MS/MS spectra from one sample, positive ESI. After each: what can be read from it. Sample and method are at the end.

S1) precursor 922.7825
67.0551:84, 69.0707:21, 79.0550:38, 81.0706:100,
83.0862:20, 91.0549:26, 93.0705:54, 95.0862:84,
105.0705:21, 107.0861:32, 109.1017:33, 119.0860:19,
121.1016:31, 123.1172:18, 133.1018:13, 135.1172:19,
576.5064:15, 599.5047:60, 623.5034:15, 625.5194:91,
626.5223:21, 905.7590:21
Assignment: Composition C59H104NO6+; not identified further. Likely class: Glycerolipids. It comes off at 16.0 min.
Peak formulas, by exact mass: 67.0551 = C5H7+; 69.0707 = C5H9+; 79.0550 = C6H7+; 81.0706 = C6H9+; 83.0862 = C6H11+; 91.0549 = C7H7+; 93.0705 = C7H9+; 95.0862 = C7H11+; 105.0705 = C8H9+; 107.0861 = C8H11+; 109.1017 = C8H13+; 119.0860 = C9H11+; 121.1016 = C9H13+; 123.1172 = C9H15+; 133.1018 = C10H13+; 135.1172 = C10H15+; 576.5064 = C36H66NO4+; 599.5047 = C39H67O4+; 623.5034 = C41H67O4+; 625.5194 = C41H69O4+; 905.7590 = C59H101O6+

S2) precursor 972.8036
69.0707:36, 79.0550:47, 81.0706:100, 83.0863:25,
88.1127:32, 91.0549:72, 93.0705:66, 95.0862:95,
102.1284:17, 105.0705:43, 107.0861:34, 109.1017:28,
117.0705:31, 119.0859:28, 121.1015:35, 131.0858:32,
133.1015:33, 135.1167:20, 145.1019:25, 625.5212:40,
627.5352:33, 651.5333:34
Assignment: Composition C63H106NO6+; not identified further. Likely class: Glycerolipids. It comes off at 16.0 min.
Peak formulas, by exact mass: 69.0707 = C5H9+; 79.0550 = C6H7+; 81.0706 = C6H9+; 83.0863 = C6H11+; 91.0549 = C7H7+; 93.0705 = C7H9+; 95.0862 = C7H11+; 105.0705 = C8H9+; 107.0861 = C8H11+; 109.1017 = C8H13+; 117.0705 = C9H9+; 119.0859 = C9H11+; 121.1015 = C9H13+; 131.0858 = C10H11+; 133.1015 = C10H13+; 135.1167 = C10H15+; 145.1019 = C11H13+; 625.5212 = C41H69O4+; 627.5352 = C41H71O4+; 651.5333 = C43H71O4+

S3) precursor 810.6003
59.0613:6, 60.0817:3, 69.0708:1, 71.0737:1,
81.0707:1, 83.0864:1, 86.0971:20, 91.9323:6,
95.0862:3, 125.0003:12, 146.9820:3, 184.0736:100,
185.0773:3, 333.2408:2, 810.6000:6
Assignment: C46H85NO8P+; most likely C46H84NO8P as [M+H]+. No structure assigned. Likely class: Glycerophospholipids. It comes off at 16.0 min.
Peak formulas, by exact mass: 86.0971 = C5H12N+; 125.0003 = C2H6O4P+; 184.0736 = C5H15NO4P+; 810.6000 = C46H85NO8P+ (precursor)

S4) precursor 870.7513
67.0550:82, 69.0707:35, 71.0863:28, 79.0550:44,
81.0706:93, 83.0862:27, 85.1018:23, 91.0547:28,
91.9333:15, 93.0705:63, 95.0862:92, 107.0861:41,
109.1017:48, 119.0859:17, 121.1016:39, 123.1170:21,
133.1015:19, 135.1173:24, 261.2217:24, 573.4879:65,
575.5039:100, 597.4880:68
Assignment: [M+NH4]+ of TG 52:5, C55H96O6 (rule-based lipid annotation). It comes off at 16.0 min.
Peak formulas, by exact mass: 67.0550 = C5H7+; 69.0707 = C5H9+; 71.0863 = C5H11+; 79.0550 = C6H7+; 81.0706 = C6H9+; 83.0862 = C6H11+; 85.1018 = C6H13+; 91.0547 = C7H7+; 93.0705 = C7H9+; 95.0862 = C7H11+; 107.0861 = C8H11+; 109.1017 = C8H13+; 119.0859 = C9H11+; 121.1016 = C9H13+; 123.1170 = C9H15+; 133.1015 = C10H13+; 135.1173 = C10H15+; 261.2217 = C18H29O+; 573.4879 = C37H65O4+; 575.5039 = C37H67O4+; 597.4880 = C39H65O4+

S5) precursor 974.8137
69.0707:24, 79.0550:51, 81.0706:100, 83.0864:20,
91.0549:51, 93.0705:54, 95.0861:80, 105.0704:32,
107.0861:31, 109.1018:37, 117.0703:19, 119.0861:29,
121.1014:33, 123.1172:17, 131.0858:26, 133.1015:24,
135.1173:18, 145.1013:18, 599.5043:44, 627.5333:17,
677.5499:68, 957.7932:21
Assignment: Best ion formula, uncertain: C63H108NO6+. It comes off at 16.0 min.
Peak formulas, by exact mass: 69.0707 = C5H9+; 79.0550 = C6H7+; 81.0706 = C6H9+; 83.0864 = C6H11+; 91.0549 = C7H7+; 93.0705 = C7H9+; 95.0861 = C7H11+; 105.0704 = C8H9+; 107.0861 = C8H11+; 109.1018 = C8H13+; 117.0703 = C9H9+; 119.0861 = C9H11+; 121.1014 = C9H13+; 123.1172 = C9H15+; 131.0858 = C10H11+; 133.1015 = C10H13+; 135.1173 = C10H15+; 145.1013 = C11H13+; 599.5043 = C39H67O4+; 627.5333 = C41H71O4+; 677.5499 = C45H73O4+; 957.7932 = C63H105O6+

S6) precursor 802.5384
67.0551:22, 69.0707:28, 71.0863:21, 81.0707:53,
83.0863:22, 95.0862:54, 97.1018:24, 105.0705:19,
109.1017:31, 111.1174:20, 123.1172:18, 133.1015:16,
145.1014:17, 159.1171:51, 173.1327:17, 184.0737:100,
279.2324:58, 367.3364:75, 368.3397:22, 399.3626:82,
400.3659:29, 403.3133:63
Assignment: Level 3: PC 38:8 | C46H76NO8P | [M+H]+. It comes off at 15.9 min.
Peak formulas, by exact mass: 67.0551 = C5H7+; 69.0707 = C5H9+; 71.0863 = C5H11+; 81.0707 = C6H9+; 83.0863 = C6H11+; 95.0862 = C7H11+; 97.1018 = C7H13+; 105.0705 = C8H9+; 109.1017 = C8H13+; 111.1174 = C8H15+; 123.1172 = C9H15+; 133.1015 = C10H13+; 145.1014 = C11H13+; 159.1171 = C12H15+; 173.1327 = C13H17+; 184.0737 = C5H15NO4P+; 279.2324 = C18H31O2+; 367.3364 = C27H43+; 399.3626 = C28H47O+

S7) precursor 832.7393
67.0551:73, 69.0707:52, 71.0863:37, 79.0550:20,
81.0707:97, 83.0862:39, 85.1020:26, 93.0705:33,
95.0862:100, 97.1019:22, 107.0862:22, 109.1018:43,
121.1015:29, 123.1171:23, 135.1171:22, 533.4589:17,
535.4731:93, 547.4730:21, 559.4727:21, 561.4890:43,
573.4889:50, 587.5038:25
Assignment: Lipid: TG 49:3 (C52H94O6, [M+NH4]+). Sum composition; the individual chains are not resolved. It comes off at 16.0 min.
Peak formulas, by exact mass: 67.0551 = C5H7+; 69.0707 = C5H9+; 71.0863 = C5H11+; 79.0550 = C6H7+; 81.0707 = C6H9+; 83.0862 = C6H11+; 85.1020 = C6H13+; 93.0705 = C7H9+; 95.0862 = C7H11+; 97.1019 = C7H13+; 107.0862 = C8H11+; 109.1018 = C8H13+; 121.1015 = C9H13+; 123.1171 = C9H15+; 135.1171 = C10H15+; 533.4589 = C34H61O4+; 535.4731 = C34H63O4+; 547.4730 = C35H63O4+; 559.4727 = C36H63O4+; 561.4890 = C36H65O4+; 573.4889 = C37H65O4+; 587.5038 = C38H67O4+

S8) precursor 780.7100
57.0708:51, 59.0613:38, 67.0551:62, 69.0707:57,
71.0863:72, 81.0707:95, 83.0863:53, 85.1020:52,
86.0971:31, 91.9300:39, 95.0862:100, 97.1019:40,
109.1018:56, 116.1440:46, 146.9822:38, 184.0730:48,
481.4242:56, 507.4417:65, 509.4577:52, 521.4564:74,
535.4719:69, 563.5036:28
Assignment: The ion is best explained as C48H94NO6+. It comes off at 16.0 min.
Peak formulas, by exact mass: 57.0708 = C4H9+; 67.0551 = C5H7+; 69.0707 = C5H9+; 71.0863 = C5H11+; 81.0707 = C6H9+; 83.0863 = C6H11+; 85.1020 = C6H13+; 86.0971 = C5H12N+; 95.0862 = C7H11+; 97.1019 = C7H13+; 109.1018 = C8H13+; 116.1440 = C7H18N+; 481.4242 = C30H57O4+; 507.4417 = C32H59O4+; 509.4577 = C32H61O4+; 521.4564 = C33H61O4+; 535.4719 = C34H63O4+; 563.5036 = C36H67O4+

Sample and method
Organism: Homo sapiens
Instrument: Q-Exactive
Preparation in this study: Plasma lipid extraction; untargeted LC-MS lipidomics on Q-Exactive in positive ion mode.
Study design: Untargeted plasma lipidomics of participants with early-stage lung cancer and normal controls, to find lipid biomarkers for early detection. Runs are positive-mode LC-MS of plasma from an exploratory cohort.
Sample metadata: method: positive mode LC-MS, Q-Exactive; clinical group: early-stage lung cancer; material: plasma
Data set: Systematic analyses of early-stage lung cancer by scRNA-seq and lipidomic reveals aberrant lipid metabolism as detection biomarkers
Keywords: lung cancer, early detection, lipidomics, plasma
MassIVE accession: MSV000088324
